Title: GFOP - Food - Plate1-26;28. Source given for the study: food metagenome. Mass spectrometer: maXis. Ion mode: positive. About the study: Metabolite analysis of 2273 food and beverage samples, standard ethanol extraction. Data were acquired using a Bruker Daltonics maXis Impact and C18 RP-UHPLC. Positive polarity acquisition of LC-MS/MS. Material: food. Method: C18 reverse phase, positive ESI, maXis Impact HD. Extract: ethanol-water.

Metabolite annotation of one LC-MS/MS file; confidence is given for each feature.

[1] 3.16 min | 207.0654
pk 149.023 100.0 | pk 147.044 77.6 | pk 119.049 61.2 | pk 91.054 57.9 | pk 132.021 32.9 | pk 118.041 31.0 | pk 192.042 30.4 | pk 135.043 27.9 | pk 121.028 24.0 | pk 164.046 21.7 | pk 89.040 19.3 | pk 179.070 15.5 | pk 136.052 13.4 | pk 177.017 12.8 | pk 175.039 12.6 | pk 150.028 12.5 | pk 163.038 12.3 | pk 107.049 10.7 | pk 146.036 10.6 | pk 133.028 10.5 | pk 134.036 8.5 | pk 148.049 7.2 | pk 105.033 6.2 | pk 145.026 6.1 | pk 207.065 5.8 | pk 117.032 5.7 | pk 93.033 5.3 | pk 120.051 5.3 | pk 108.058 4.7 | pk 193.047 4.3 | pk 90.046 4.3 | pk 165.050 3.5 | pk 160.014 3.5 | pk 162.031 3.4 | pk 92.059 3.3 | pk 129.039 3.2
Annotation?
Composition C11H11O4+; not identified further.
Peaks:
  m/z 91.054 C7H7+
  m/z 93.033 C6H5O+
  m/z 105.033 C7H5O+
  m/z 107.049 C7H7O+
  m/z 118.041 C8H6O+•
  m/z 119.049 C8H7O+ (C3H4O3 lost)
  m/z 121.028 C7H5O2+ (C4H6O2 lost)
  m/z 133.028 C8H5O2+ (C3H6O2 lost)
  m/z 135.043 C8H7O2+ (C3H4O2 lost)
  m/z 136.052 C8H8O2+•
  m/z 146.036 C9H6O2+•
  m/z 147.044 C9H7O2+ (C2H4O2 lost)
  m/z 149.023 C8H5O3+ (C3H6O lost)
  m/z 163.038 C9H7O3+ (C2H4O lost)
  m/z 164.046 C9H8O3+•
  m/z 175.039 C10H7O3+ (CH4O lost)
  m/z 179.070 C10H11O3+ (CO lost)
  m/z 192.042 C10H8O4+•
  m/z 207.065 precursor

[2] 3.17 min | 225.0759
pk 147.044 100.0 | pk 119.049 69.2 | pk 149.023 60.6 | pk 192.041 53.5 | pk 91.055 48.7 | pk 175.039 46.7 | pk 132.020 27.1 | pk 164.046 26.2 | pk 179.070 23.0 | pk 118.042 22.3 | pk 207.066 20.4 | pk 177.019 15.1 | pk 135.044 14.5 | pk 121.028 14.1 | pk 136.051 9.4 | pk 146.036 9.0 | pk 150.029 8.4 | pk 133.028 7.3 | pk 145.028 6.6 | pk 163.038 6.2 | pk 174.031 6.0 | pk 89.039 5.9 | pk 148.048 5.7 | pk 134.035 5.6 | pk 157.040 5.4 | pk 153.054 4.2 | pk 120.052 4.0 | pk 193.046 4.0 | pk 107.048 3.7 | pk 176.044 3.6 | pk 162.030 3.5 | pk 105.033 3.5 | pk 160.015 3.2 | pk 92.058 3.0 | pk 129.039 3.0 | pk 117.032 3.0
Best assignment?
Tentative: Sinapic acid (C11H12O5, [M+H]+), COc1cc(C=CC(=O)O)cc(OC)c1O, or a close isomer.
Peaks:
  m/z 89.039 C7H5+
  m/z 91.055 C7H7+
  m/z 105.033 C7H5O+
  m/z 107.048 C7H7O+
  m/z 118.042 C8H6O+•
  m/z 119.049 C8H7O+
  m/z 121.028 C7H5O2+
  m/z 135.044 C8H7O2+ (C3H6O3 lost)
  m/z 145.028 C9H5O2+ (C2H8O3 lost)
  m/z 147.044 C9H7O2+ (C2H6O3 lost)
  m/z 149.023 C8H5O3+ (C3H8O2 lost)
  m/z 153.054 C8H9O3+ (C3H4O2 lost)
  m/z 163.038 C9H7O3+ (C2H6O2 lost)
  m/z 164.046 C9H8O3+•
  m/z 175.039 C10H7O3+ (CH6O2 lost)
  m/z 179.070 C10H11O3+ (CH2O2 lost)
  m/z 192.041 C10H8O4+•
  m/z 207.066 C11H11O4+ (H2O lost)

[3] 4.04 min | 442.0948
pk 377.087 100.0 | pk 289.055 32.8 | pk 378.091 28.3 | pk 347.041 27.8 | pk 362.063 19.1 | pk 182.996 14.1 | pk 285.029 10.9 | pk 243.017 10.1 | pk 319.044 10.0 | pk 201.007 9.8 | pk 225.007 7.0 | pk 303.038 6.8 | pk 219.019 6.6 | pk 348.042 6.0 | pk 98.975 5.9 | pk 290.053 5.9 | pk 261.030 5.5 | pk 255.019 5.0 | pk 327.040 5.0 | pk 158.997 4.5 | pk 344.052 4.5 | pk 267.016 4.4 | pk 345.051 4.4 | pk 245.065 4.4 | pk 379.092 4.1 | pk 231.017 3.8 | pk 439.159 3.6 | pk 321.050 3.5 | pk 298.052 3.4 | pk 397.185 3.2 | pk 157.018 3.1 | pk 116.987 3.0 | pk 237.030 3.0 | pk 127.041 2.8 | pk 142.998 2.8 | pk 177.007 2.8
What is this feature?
No confident match or formula.

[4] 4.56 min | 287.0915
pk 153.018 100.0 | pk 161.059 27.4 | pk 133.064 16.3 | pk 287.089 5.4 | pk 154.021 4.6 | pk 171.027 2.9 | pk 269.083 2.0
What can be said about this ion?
[M+H]+ of isosakuranetin (C16H14O5); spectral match. COc1ccc(C2CC(=O)c3c(O)cc(O)cc3O2)cc1. Belongs to Phenylpropanoids and polyketides > Flavonoids.
Peaks:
  m/z 133.064 C9H9O+
  m/z 153.018 C7H5O4+
  m/z 161.059 C10H9O2+
  m/z 287.089 precursor

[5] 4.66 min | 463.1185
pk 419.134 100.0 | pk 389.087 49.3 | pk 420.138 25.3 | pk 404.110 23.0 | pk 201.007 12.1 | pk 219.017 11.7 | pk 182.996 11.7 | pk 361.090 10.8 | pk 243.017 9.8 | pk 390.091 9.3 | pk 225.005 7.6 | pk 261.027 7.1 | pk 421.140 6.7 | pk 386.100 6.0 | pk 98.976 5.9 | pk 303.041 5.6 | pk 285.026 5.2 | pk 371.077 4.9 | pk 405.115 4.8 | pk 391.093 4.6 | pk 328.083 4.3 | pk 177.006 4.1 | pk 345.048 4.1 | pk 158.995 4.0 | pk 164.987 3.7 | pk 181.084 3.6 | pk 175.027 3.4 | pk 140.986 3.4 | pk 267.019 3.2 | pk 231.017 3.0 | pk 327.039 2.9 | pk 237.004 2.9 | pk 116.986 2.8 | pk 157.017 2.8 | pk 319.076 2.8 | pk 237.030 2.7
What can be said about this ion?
No confident match or formula.

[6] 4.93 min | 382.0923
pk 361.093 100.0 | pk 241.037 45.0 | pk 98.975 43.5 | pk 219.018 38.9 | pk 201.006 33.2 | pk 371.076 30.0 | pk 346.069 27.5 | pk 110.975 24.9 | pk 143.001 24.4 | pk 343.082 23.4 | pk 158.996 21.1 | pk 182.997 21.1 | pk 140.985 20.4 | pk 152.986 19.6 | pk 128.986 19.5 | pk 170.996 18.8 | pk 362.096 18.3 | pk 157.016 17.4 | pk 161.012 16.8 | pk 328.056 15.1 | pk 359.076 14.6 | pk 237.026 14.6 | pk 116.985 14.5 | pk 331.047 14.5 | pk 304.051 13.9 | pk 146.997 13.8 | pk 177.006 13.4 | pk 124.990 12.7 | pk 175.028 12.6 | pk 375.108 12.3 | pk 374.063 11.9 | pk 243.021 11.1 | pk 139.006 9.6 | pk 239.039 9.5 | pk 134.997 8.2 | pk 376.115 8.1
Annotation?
Unknown.
